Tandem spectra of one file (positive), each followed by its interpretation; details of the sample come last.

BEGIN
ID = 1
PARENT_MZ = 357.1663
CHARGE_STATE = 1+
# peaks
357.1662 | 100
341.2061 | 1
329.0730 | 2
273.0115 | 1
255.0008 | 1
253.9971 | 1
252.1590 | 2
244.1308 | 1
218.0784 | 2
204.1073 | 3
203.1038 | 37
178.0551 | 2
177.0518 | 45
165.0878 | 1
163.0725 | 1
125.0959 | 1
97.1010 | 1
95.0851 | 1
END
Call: C19H26NaO5+; most likely C19H26O5 as [M+Na]+. No structure assigned. (p = 0.91). Retention 4.8 min.
Fragment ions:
177.0518 = C8H10NaO3+ loss of C11H16O2
203.1038 = C11H16NaO2+ loss of C8H10O3
357.1662 = precursor

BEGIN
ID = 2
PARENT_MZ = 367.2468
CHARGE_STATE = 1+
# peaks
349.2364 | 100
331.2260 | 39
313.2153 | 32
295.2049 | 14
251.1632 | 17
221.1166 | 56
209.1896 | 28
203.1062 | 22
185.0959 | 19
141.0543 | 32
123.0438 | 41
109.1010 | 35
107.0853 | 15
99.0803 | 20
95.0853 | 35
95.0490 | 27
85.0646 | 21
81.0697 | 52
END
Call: The ion is C21H35O5+. Likely class: Prenol lipids. (p = 1.00). Retention 4.8 min.
Fragment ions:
81.0697 = C6H9+
85.0646 = C5H9O+
95.0490 = C6H7O+
95.0853 = C7H11+
99.0803 = C6H11O+
107.0853 = C8H11+
109.1010 = C8H13+
123.0438 = C7H7O2+
141.0543 = C7H9O3+
185.0959 = C13H13O+ loss of C8H22O4
209.1896 = C14H25O+ loss of C7H10O4
221.1166 = C13H17O3+ loss of C8H18O2
251.1632 = C15H23O3+ loss of C6H12O2
295.2049 = C21H27O+ loss of H8O4
313.2153 = C21H29O2+ loss of 3 H2O
331.2260 = C21H31O3+ loss of 2 H2O
349.2364 = C21H33O4+ loss of H2O

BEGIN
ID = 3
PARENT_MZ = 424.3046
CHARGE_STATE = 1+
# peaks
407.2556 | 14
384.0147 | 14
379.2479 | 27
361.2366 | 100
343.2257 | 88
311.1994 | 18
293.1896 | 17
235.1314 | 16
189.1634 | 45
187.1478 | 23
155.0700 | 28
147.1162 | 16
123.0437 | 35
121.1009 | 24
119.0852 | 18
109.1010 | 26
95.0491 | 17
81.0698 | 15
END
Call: C24H42NO5+; most likely C24H38O5 as [M+NH4]+. No structure assigned. Likely class: Prenol lipids. (p = 0.95). Retention 4.8 min.
Fragment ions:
81.0698 = C6H9+
95.0491 = C6H7O+
109.1010 = C8H13+
119.0852 = C9H11+
121.1009 = C9H13+
123.0437 = C7H7O2+
147.1162 = C11H15+
155.0700 = C8H11O3+
187.1478 = C14H19+
189.1634 = C14H21+
235.1314 = C14H19O3+ loss of C10H23NO2
293.1896 = C21H25O+ loss of C3H17NO4
311.1994 = C21H27O2+ loss of C3H15NO3
343.2257 = C22H31O3+ loss of C2H11NO2
361.2366 = C22H33O4+ loss of C2H9NO
379.2479 = C22H35O5+ loss of C2H7N

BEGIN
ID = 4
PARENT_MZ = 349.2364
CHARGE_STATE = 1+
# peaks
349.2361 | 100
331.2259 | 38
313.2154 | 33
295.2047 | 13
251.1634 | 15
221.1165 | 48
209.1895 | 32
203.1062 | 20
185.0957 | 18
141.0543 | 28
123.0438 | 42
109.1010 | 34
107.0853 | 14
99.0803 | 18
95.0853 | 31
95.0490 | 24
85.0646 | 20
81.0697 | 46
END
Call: The ion is C21H33O4+. Likely class: Prenol lipids. (p = 1.00). Retention 4.8 min.
Fragment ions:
81.0697 = C6H9+
85.0646 = C5H9O+
95.0490 = C6H7O+
95.0853 = C7H11+
99.0803 = C6H11O+
107.0853 = C8H11+
109.1010 = C8H13+
123.0438 = C7H7O2+
141.0543 = C7H9O3+
185.0957 = C13H13O+ loss of C8H20O3
203.1062 = C13H15O2+ loss of C8H18O2
209.1895 = C14H25O+ loss of C7H8O3
221.1165 = C13H17O3+ loss of C8H16O
251.1634 = C15H23O3+ loss of C6H10O
295.2047 = C21H27O+ loss of 3 H2O
313.2154 = C21H29O2+ loss of 2 H2O
331.2259 = C21H31O3+ loss of H2O
349.2361 = precursor

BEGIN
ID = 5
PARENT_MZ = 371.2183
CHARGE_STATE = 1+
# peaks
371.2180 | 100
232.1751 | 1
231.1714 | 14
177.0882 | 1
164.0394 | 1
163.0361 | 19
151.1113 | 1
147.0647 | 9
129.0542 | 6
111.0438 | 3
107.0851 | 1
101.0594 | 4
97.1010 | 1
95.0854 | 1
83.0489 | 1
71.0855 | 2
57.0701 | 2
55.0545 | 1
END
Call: C21H32NaO4+; most likely C21H32O4 as [M+Na]+. No structure assigned. (p = 0.94). Retention 4.8 min.
Fragment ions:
55.0545 = C4H7+
57.0701 = C4H9+
71.0855 = C5H11+
95.0854 = C7H11+
97.1010 = C7H13+
101.0594 = C5H9O2+
107.0851 = C8H11+
111.0438 = C6H7O2+
129.0542 = C6H9O3+
147.0647 = C6H11O4+
151.1113 = C10H15O+
163.0361 = C7H8NaO3+
177.0882 = C9H14NaO2+ loss of C12H18O2
231.1714 = C14H24NaO+ loss of C7H8O3
371.2180 = precursor

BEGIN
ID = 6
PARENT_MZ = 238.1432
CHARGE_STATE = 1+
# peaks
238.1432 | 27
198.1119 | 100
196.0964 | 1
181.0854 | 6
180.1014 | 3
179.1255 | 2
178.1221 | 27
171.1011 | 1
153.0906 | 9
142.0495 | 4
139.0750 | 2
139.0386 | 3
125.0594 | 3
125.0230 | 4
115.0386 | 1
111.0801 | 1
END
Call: The ion is C13H20NO3+. (p = 1.00). Retention 4.9 min.
Fragment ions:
153.0906 = C9H13O2+ loss of C4H7NO
178.1221 = C11H16NO+ loss of C2H4O2
181.0854 = C10H13O3+ loss of C3H7N
198.1119 = C10H16NO3+ loss of C3H4
238.1432 = precursor

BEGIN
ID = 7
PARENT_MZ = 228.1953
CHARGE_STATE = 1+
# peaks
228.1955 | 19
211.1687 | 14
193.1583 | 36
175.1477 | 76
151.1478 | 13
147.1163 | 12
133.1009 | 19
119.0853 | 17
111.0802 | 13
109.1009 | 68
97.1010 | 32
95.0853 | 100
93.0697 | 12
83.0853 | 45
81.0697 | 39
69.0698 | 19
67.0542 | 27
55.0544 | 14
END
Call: The ion is C13H26NO2+. Likely class: Fatty Acyls. (p = 1.00). Retention 4.9 min.
Fragment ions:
55.0544 = C4H7+ loss of C9H19NO2
67.0542 = C5H7+ loss of C8H19NO2
69.0698 = C5H9+ loss of C8H17NO2
81.0697 = C6H9+ loss of C7H17NO2
83.0853 = C6H11+ loss of C7H15NO2
93.0697 = C7H9+ loss of C6H17NO2
95.0853 = C7H11+ loss of C6H15NO2
97.1010 = C7H13+ loss of C6H13NO2
109.1009 = C8H13+ loss of C5H13NO2
111.0802 = C7H11O+ loss of C6H15NO
119.0853 = C9H11+ loss of C4H15NO2
133.1009 = C10H13+ loss of C3H13NO2
147.1163 = C11H15+ loss of C2H11NO2
151.1478 = C11H19+ loss of C2H7NO2
175.1477 = C13H19+ loss of 2 H2O + NH3
193.1583 = C13H21O+ loss of H2O + NH3
211.1687 = C13H23O2+ loss of NH3
228.1955 = precursor

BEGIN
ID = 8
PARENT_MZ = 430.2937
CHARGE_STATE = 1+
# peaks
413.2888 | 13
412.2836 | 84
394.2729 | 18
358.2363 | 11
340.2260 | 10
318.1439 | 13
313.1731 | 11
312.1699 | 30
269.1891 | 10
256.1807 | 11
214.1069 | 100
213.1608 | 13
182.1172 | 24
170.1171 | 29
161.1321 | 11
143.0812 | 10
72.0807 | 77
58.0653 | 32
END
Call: The ion is C26H40NO4+. (p = 1.00). Retention 4.9 min.
Fragment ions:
58.0653 = C3H8N+
72.0807 = C4H10N+
161.1321 = C12H17+
170.1171 = C9H16NO2+
182.1172 = C10H16NO2+
214.1069 = C10H16NO4+
256.1807 = C18H24O+•
269.1891 = C19H25O+ loss of C7H15NO3
340.2260 = C22H30NO2+ loss of C4H10O2
358.2363 = C22H32NO3+ loss of C4H8O
394.2729 = C26H36NO2+ loss of 2 H2O
412.2836 = C26H38NO3+ loss of H2O

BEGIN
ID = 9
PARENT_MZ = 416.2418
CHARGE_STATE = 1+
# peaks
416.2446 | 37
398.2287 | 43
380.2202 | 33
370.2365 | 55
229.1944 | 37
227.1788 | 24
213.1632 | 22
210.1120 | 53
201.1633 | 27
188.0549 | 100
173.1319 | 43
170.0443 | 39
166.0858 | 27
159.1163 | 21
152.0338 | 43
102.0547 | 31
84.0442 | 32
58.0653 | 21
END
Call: C24H34NO5+; most likely C24H33NO5 as [M+H]+. No structure assigned. (p = 0.99). Retention 4.9 min.
Fragment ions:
58.0653 = C3H8N+
84.0442 = C4H6NO+
102.0547 = C4H8NO2+
152.0338 = C7H6NO3+
159.1163 = C12H15+
166.0858 = C9H12NO2+
170.0443 = C7H8NO4+
173.1319 = C13H17+
188.0549 = C7H10NO5+
201.1633 = C15H21+
210.1120 = C11H16NO3+
213.1632 = C16H21+
227.1788 = C17H23+ loss of C7H11NO5
229.1944 = C17H25+ loss of C7H9NO5
370.2365 = C23H32NO3+ loss of CH2O2
380.2202 = C24H30NO3+ loss of 2 H2O
416.2446 = precursor

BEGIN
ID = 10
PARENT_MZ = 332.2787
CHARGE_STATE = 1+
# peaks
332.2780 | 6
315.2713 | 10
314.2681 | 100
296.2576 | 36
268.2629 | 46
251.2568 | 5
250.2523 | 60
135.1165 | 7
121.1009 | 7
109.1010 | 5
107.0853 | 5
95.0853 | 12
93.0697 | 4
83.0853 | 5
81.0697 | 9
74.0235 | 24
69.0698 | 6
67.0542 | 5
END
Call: C18H38NO4+; most likely C18H37NO4 as [M+H]+. No structure assigned. Likely class: Fatty Acyls. (p = 1.00). Retention 4.9 min.
Fragment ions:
67.0542 = C5H7+
69.0698 = C5H9+
74.0235 = C2H4NO2+
81.0697 = C6H9+
83.0853 = C6H11+
93.0697 = C7H9+
95.0853 = C7H11+
107.0853 = C8H11+
109.1010 = C8H13+
121.1009 = C9H13+
135.1165 = C10H15+ loss of C8H23NO4
250.2523 = C17H32N+ loss of CH6O4
268.2629 = C17H34NO+ loss of CH2O2 + H2O
296.2576 = C18H34NO2+ loss of 2 H2O
314.2681 = C18H36NO3+ loss of H2O
332.2780 = precursor
Candidates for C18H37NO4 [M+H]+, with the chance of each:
Simplifungin, CCCCCCC(O)CCCCCCCCC(O)C(N)C(=O)O 10%
CCCCCCCCCCCCCC(O)CC(O)C(N)C(=O)O (in silico) 3%
not listed 87%

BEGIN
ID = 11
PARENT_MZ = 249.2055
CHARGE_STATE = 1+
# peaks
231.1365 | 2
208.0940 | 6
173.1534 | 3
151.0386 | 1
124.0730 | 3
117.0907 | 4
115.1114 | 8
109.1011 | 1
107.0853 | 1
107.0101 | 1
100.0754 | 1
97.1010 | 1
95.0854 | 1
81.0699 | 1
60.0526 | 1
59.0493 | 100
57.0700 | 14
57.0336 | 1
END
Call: C13H29O4+; most likely C13H28O4 as [M+H]+. No structure assigned. Likely class: Organooxygen compounds. (p = 0.98). Retention 4.9 min.
Fragment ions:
57.0700 = C4H9+ loss of C9H20O4
59.0493 = C3H7O+ loss of C10H22O3
115.1114 = C7H15O+ loss of C6H14O3
Candidates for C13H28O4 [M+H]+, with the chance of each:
Tri(propylene glycol) butyl ether, CCCCOCC(C)OCC(C)OCC(C)O 11%
2-[2-(2-butoxypropoxy)propoxy]propan-1-ol, CCCCOC(C)COC(C)COC(C)CO 4%
3-[3-(3-butoxypropoxy)propoxy]propan-1-ol, CCCCOCCCOCCCOCCCO 3%
not listed 82%

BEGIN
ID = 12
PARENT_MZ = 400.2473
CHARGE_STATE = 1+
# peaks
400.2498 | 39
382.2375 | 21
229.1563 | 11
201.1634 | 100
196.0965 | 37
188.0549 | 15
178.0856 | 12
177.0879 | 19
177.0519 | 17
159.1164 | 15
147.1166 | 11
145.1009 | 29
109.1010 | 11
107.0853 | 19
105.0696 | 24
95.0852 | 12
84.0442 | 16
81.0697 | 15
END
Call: Formula C24H33NO4, ion [M+H]+. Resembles Altersetin (CC=CC=CC1C=CC2CC(C)CCC2C1(C)C(O)=C1C(=O)C(C(C)O)N=C1O) but not peak for peak; possibly an isomer. The isomer CC=CC=CC1C=CC2CC(C)CCC2C1(C)C(=O)c1c(O)[nH]c(C(C)O)c1O fits about as well. Class: Organoheterocyclic compounds > Pyrrolines. Retention 4.9 min.
Fragment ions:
81.0697 = C6H9+
84.0442 = C4H6NO+
95.0852 = C7H11+
105.0696 = C8H9+
107.0853 = C8H11+
109.1010 = C8H13+
145.1009 = C11H13+
147.1166 = C11H15+
159.1164 = C12H15+
178.0856 = C10H12NO2+
196.0965 = C10H14NO3+
201.1634 = C15H21+ loss of C9H13NO4
382.2375 = C24H32NO3+ loss of H2O
400.2498 = precursor

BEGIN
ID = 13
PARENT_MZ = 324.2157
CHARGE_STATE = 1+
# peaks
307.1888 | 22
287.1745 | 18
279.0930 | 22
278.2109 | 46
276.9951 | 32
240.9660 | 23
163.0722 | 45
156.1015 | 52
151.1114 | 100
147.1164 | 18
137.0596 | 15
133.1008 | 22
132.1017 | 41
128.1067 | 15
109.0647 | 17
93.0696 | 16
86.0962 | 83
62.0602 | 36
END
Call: The ion is C18H30NO4+. Likely class: Carboxylic acids and derivatives. (p = 1.00). Retention 5.0 min.
Fragment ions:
62.0602 = C2H8NO+
86.0962 = C5H12N+
93.0696 = C7H9+
109.0647 = C7H9O+
128.1067 = C7H14NO+ loss of C11H16O3
132.1017 = C6H14NO2+ loss of C12H16O2
133.1008 = C10H13+ loss of C8H17NO4
137.0596 = C8H9O2+ loss of C10H21NO2
147.1164 = C11H15+ loss of C7H15NO4
151.1114 = C10H15O+ loss of C8H15NO3
156.1015 = C8H14NO2+ loss of C10H16O2
278.2109 = C17H28NO2+ loss of CH2O2
307.1888 = C18H27O4+ loss of NH3

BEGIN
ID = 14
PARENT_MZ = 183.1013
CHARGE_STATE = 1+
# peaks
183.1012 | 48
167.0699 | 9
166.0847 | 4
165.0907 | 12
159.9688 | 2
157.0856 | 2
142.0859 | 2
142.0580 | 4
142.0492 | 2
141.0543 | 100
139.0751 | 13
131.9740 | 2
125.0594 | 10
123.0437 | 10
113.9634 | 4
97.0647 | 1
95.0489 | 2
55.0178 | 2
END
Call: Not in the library, but it fragments like 2-Methyl-5-(prop-1-en-2-yl)cyclohex-3-enone (C=C(C)C1C=CC(C)C(=O)C1) offset by +31.9898 = +O2. Ion C10H15O3+, neutral C10H14O3. Treat the relationship as a lead only. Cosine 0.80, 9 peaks. Retention 5.0 min.
Fragment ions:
95.0489 = C6H7O+ loss of C4H8O2
123.0437 = C7H7O2+ loss of C3H8O
125.0594 = C7H9O2+ loss of C3H6O
139.0751 = C8H11O2+ loss of C2H4O
141.0543 = C7H9O3+ loss of C3H6
165.0907 = C10H13O2+ loss of H2O
183.1012 = precursor

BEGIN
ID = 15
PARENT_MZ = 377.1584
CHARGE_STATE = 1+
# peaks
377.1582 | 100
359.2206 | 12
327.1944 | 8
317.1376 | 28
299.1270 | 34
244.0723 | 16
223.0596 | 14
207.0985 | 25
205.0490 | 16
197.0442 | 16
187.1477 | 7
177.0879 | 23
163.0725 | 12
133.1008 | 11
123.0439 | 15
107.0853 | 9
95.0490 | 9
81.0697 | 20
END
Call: The ion is C20H25O7+. (p = 0.99). Retention 5.0 min.
Fragment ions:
81.0697 = C6H9+
95.0490 = C6H7O+
107.0853 = C8H11+
123.0439 = C7H7O2+
133.1008 = C10H13+
187.1477 = C14H19+ loss of C6H6O7
197.0442 = C9H9O5+ loss of C11H16O2
205.0490 = C11H9O4+ loss of C9H16O3
223.0596 = C11H11O5+ loss of C9H14O2
244.0723 = C14H12O4+•
299.1270 = C18H19O4+ loss of C2H6O3
317.1376 = C18H21O5+ loss of C2H4O2
377.1582 = precursor

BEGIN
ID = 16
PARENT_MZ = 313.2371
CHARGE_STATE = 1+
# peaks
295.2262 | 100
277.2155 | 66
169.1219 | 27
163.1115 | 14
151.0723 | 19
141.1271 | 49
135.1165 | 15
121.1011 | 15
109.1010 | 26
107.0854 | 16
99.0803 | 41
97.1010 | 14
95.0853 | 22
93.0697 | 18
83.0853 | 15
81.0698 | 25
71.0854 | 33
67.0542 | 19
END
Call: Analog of FA 18:2;O; mass difference +15.9949, +O. So [M+H]+ of C18H32O4. The scaffold is a hypothesis. Retention 5.0 min.
Fragment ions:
67.0542 = C5H7+
71.0854 = C5H11+
81.0698 = C6H9+
83.0853 = C6H11+
93.0697 = C7H9+
95.0853 = C7H11+
97.1010 = C7H13+
99.0803 = C6H11O+
107.0854 = C8H11+
109.1010 = C8H13+
121.1011 = C9H13+ loss of C9H20O4
135.1165 = C10H15+ loss of C8H18O4
163.1115 = C11H15O+ loss of C7H18O3
169.1219 = C10H17O2+ loss of C8H16O2
277.2155 = C18H29O2+ loss of 2 H2O
295.2262 = C18H31O3+ loss of H2O

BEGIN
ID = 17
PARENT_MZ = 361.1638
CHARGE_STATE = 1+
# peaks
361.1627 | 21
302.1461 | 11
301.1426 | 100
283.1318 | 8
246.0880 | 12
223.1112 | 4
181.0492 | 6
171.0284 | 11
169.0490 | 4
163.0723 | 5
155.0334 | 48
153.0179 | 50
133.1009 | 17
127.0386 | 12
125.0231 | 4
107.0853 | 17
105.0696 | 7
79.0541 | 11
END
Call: C20H25O6+; most likely C20H24O6 as [M+H]+. No structure assigned. (p = 0.94). Retention 5.0 min.
Fragment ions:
79.0541 = C6H7+
105.0696 = C8H9+
107.0853 = C8H11+
125.0231 = C6H5O3+
127.0386 = C6H7O3+
133.1009 = C10H13+
153.0179 = C7H5O4+
155.0334 = C7H7O4+
169.0490 = C8H9O4+ loss of C12H16O2
171.0284 = C7H7O5+ loss of C13H18O
181.0492 = C9H9O4+ loss of C11H16O2
246.0880 = C14H14O4+•
283.1318 = C18H19O3+ loss of C2H6O3
301.1426 = C18H21O4+ loss of C2H4O2
361.1627 = precursor

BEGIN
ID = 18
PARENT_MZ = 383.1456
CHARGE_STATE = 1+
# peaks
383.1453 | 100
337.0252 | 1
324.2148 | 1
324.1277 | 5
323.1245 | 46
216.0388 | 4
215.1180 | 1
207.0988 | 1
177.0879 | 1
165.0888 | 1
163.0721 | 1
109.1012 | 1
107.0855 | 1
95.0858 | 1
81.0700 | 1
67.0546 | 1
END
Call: C20H24NaO6+; most likely C20H24O6 as [M+Na]+. No structure assigned. (p = 0.93). Retention 5.0 min.
Fragment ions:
323.1245 = C18H20NaO4+ loss of C2H4O2
383.1453 = precursor

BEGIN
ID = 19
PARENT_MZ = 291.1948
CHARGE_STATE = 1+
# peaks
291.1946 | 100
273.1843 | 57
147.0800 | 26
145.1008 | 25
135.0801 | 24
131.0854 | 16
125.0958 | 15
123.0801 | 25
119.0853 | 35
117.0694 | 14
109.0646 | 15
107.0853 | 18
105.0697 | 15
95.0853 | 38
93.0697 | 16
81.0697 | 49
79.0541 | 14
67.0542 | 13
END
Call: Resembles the [M+H-2H2O]+ spectrum of FA 18:2;O3 (m/z 293.2111); the precursor differs by -H2. Ion formula C18H27O3+. The formula is firmer than the structure. Retention 5.1 min.
Fragment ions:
67.0542 = C5H7+
79.0541 = C6H7+
81.0697 = C6H9+
93.0697 = C7H9+ loss of C11H18O3
95.0853 = C7H11+ loss of C11H16O3
105.0697 = C8H9+ loss of C10H18O3
107.0853 = C8H11+ loss of C10H16O3
109.0646 = C7H9O+ loss of C11H18O2
117.0694 = C9H9+ loss of C9H18O3
119.0853 = C9H11+ loss of C9H16O3
123.0801 = C8H11O+ loss of C10H16O2
125.0958 = C8H13O+ loss of C10H14O2
131.0854 = C10H11+ loss of C8H16O3
135.0801 = C9H11O+ loss of C9H16O2
145.1008 = C11H13+ loss of C7H14O3
147.0800 = C10H11O+ loss of C8H16O2
273.1843 = C18H25O2+ loss of H2O
291.1946 = precursor

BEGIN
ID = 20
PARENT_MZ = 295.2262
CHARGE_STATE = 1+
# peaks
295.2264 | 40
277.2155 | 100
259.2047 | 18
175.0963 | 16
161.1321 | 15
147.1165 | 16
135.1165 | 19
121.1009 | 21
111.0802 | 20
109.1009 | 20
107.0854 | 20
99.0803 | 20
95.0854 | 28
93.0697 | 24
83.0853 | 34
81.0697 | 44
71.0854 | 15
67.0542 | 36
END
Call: The ion is C18H31O3+. (p = 1.00). Retention 5.1 min.
Fragment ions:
67.0542 = C5H7+
71.0854 = C5H11+
81.0697 = C6H9+
83.0853 = C6H11+
93.0697 = C7H9+
95.0854 = C7H11+
99.0803 = C6H11O+ loss of C12H20O2
107.0854 = C8H11+ loss of C10H20O3
109.1009 = C8H13+ loss of C10H18O3
111.0802 = C7H11O+ loss of C11H20O2
121.1009 = C9H13+ loss of C9H18O3
135.1165 = C10H15+ loss of C8H16O3
147.1165 = C11H15+ loss of C7H16O3
161.1321 = C12H17+ loss of C6H14O3
259.2047 = C18H27O+ loss of 2 H2O
277.2155 = C18H29O2+ loss of H2O
295.2264 = precursor

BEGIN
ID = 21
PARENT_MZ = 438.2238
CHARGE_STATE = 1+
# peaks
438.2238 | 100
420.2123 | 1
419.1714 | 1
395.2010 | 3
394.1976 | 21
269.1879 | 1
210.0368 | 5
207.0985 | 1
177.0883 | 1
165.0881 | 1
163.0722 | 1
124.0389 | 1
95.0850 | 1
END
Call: C24H33NNaO5+; most likely C24H33NO5 as [M+Na]+. No structure assigned. (p = 0.99). Retention 5.1 min.
Fragment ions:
124.0389 = C6H6NO2+
163.0722 = C8H12NaO2+
177.0883 = C9H14NaO2+
210.0368 = C7H9NNaO5+
394.1976 = C22H29NNaO4+ loss of C2H4O
438.2238 = precursor

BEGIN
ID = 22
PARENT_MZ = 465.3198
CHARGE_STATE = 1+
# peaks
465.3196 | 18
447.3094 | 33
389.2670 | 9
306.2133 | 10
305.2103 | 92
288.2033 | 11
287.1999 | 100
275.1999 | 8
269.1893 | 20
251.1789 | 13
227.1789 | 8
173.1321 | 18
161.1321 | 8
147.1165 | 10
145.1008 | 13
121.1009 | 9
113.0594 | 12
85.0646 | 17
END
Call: The ion is C27H45O6+. Likely class: Steroids and steroid derivatives. (p = 1.00). Retention 5.1 min.
Fragment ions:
85.0646 = C5H9O+
113.0594 = C6H9O2+
121.1009 = C9H13+
145.1008 = C11H13+
147.1165 = C11H15+
161.1321 = C12H17+
173.1321 = C13H17+
227.1789 = C17H23+
251.1789 = C19H23+
275.1999 = C18H27O2+ loss of C9H18O4
287.1999 = C19H27O2+ loss of C8H18O4
305.2103 = C19H29O3+ loss of C8H16O3
389.2670 = C24H37O4+ loss of C3H8O2
447.3094 = C27H43O5+ loss of H2O
465.3196 = precursor

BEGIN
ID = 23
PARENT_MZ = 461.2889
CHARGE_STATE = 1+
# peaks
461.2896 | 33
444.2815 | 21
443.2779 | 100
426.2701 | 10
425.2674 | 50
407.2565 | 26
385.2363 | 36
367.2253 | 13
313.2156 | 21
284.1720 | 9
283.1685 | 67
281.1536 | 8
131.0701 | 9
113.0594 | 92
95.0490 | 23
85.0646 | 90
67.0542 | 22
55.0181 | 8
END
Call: The ion is C27H41O6+. (p = 1.00). Retention 5.2 min.
Fragment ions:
55.0181 = C3H3O+
67.0542 = C5H7+
85.0646 = C5H9O+
95.0490 = C6H7O+
113.0594 = C6H9O2+
131.0701 = C6H11O3+
283.1685 = C19H23O2+ loss of C8H18O4
313.2156 = C21H29O2+ loss of C6H12O4
367.2253 = C24H31O3+ loss of C3H10O3
385.2363 = C24H33O4+ loss of C3H8O2
407.2565 = C27H35O3+ loss of 3 H2O
425.2674 = C27H37O4+ loss of 2 H2O
443.2779 = C27H39O5+ loss of H2O
461.2896 = precursor

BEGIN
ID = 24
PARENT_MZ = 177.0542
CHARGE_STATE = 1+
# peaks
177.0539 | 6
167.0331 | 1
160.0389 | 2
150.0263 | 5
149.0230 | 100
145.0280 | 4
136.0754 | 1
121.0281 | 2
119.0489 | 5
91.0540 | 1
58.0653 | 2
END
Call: The ion is C10H9O3+. May be an in-source fragment. (p = 0.96). Retention 5.2 min.
Fragment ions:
119.0489 = C8H7O+ loss of C2H2O2
149.0230 = C8H5O3+ loss of C2H4
177.0539 = precursor

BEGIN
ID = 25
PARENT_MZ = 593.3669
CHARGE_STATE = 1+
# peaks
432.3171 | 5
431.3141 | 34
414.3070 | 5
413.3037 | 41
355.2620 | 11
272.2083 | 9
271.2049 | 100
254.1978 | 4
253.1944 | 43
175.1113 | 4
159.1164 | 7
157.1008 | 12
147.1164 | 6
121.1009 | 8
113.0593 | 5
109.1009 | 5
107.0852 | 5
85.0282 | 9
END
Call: C33H53O9+; most likely C33H52O9 as [M+H]+. No structure assigned. Likely class: Steroids and steroid derivatives. (p = 0.94). Retention 5.2 min.
Fragment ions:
85.0282 = C4H5O2+
107.0852 = C8H11+
109.1009 = C8H13+
113.0593 = C6H9O2+
121.1009 = C9H13+
147.1164 = C11H15+
157.1008 = C12H13+
159.1164 = C12H15+
175.1113 = C12H15O+
253.1944 = C19H25+
271.2049 = C19H27O+
355.2620 = C24H35O2+
413.3037 = C27H41O3+ loss of C6H12O6
431.3141 = C27H43O4+ loss of C6H10O5

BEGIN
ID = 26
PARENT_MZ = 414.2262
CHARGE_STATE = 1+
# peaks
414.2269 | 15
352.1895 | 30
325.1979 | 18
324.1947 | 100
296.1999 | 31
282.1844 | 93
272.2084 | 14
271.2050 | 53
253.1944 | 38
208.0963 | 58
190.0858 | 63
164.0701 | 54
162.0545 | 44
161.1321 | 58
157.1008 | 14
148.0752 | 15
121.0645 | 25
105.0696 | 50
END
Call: C24H32NO5+; most likely C24H31NO5 as [M+H]+. No structure assigned. (p = 0.79). Retention 5.2 min.
Fragment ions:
105.0696 = C8H9+
121.0645 = C8H9O+
148.0752 = C9H10NO+
157.1008 = C12H13+
161.1321 = C12H17+
162.0545 = C9H8NO2+
164.0701 = C9H10NO2+
190.0858 = C11H12NO2+
208.0963 = C11H14NO3+
253.1944 = C19H25+ loss of C5H7NO5
271.2050 = C19H27O+ loss of C5H5NO4
282.1844 = C19H24NO+ loss of C5H8O4
296.1999 = C20H26NO+ loss of C4H6O4
324.1947 = C21H26NO2+ loss of C3H6O3
352.1895 = C22H26NO3+ loss of C2H6O2
414.2269 = precursor

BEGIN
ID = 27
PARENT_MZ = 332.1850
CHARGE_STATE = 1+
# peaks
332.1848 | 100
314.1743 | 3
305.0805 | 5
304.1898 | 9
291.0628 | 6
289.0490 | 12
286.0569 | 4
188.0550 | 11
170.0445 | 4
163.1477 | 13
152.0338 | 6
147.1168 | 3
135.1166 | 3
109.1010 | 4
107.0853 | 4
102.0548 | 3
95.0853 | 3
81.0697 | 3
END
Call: The ion is C19H26NO4+. (p = 1.00). Retention 5.3 min.
Fragment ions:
81.0697 = C6H9+
95.0853 = C7H11+
102.0548 = C4H8NO2+
107.0853 = C8H11+
109.1010 = C8H13+
135.1166 = C10H15+ loss of C9H11NO4
147.1168 = C11H15+ loss of C8H11NO4
152.0338 = C7H6NO3+ loss of C12H20O
163.1477 = C12H19+ loss of C7H7NO4
170.0445 = C7H8NO4+ loss of C12H18
304.1898 = C18H26NO3+ loss of CO
314.1743 = C19H24NO3+ loss of H2O
332.1848 = precursor

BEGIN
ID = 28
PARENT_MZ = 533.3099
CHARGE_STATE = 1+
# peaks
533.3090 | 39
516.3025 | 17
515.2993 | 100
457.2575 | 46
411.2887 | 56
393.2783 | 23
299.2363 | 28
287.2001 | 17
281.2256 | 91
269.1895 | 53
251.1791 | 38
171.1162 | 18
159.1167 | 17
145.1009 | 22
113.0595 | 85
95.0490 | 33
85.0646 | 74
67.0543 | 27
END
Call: The ion is C30H45O8+. (p = 0.99). Retention 5.3 min.
Fragment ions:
67.0543 = C5H7+
85.0646 = C5H9O+
95.0490 = C6H7O+
113.0595 = C6H9O2+
145.1009 = C11H13+
159.1167 = C12H15+
171.1162 = C13H15+
251.1791 = C19H23+
269.1895 = C19H25O+
281.2256 = C21H29+
287.2001 = C19H27O2+
299.2363 = C21H31O+
393.2783 = C27H37O2+ loss of C3H8O6
411.2887 = C27H39O3+ loss of C3H6O5
457.2575 = C27H37O6+ loss of C3H8O2
515.2993 = C30H43O7+ loss of H2O
533.3090 = precursor

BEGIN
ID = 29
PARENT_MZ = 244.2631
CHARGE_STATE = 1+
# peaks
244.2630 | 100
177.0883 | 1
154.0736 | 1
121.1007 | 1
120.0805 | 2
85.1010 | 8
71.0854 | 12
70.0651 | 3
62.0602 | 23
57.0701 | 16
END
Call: The ion is C15H34NO+. (p = 1.00). Retention 5.3 min.
Fragment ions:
57.0701 = C4H9+ loss of C11H25NO
62.0602 = C2H8NO+ loss of C13H26
70.0651 = C4H8N+ loss of C11H26O
71.0854 = C5H11+ loss of C10H23NO
85.1010 = C6H13+ loss of C9H21NO
244.2630 = precursor

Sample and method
MS platform: Q Exactive
Study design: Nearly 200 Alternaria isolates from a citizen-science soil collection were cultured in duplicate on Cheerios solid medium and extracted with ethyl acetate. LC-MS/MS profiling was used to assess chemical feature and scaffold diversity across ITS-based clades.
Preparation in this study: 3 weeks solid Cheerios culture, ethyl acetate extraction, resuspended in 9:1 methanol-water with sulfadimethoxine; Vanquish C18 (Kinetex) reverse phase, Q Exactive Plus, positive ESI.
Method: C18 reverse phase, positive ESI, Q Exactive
Extract: ethyl acetate
Run type: medium control
Material: fungal culture extract
Time: 3 weeks
Data set: Chemical and Genetic Fungal Diversity
